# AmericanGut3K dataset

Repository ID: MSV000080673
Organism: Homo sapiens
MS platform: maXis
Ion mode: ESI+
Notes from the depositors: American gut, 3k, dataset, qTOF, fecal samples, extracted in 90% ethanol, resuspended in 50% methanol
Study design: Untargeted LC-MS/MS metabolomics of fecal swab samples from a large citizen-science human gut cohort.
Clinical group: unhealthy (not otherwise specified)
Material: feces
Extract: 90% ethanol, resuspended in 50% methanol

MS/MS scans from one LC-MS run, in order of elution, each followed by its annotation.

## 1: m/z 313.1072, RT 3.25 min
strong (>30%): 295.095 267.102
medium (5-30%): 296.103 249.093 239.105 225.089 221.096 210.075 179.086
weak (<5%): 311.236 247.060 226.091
Composition C18H17O5+; not identified further.
Assigned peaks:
  m/z 221.096 C16H13O+
  m/z 225.089 C15H13O2+
  m/z 239.105 C16H15O2+
  m/z 247.060 C13H11O5+
  m/z 267.102 C17H15O3+
  m/z 295.095 C18H15O4+
  m/z 296.103 C18H16O4+•

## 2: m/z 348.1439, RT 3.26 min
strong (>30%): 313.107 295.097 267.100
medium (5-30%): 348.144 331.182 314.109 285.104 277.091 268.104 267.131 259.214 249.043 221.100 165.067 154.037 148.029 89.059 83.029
Composition C18H22NO6+; not identified further.
Assigned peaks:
  m/z 89.059 C4H9O2+
  m/z 221.100 C9H17O6+
  m/z 267.100 C17H15O3+
  m/z 295.097 C18H15O4+
  m/z 313.107 C18H17O5+
  m/z 348.144 C18H22NO6+ (precursor)

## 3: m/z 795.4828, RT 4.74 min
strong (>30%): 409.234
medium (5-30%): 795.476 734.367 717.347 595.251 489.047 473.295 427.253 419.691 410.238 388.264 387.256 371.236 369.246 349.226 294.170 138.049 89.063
Composition C48H68NaO8+; not identified further. This ion alone may not settle the call.
Assigned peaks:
  m/z 369.246 C17H37O8+
  m/z 795.476 C48H68NaO8+ (precursor)

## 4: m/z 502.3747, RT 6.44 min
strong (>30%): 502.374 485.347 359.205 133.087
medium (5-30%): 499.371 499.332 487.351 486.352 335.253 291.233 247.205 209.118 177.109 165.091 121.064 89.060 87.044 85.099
Composition C27H52NO7+; not identified further. Class: Benzene and substituted derivatives.
Assigned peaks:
  m/z 87.044 C4H7O2+
  m/z 121.064 C8H9O+
  m/z 165.091 C10H13O2+
  m/z 209.118 C12H17O3+
  m/z 247.205 C17H27O+
  m/z 359.205 C18H31O7+
  m/z 485.347 C27H49O7+
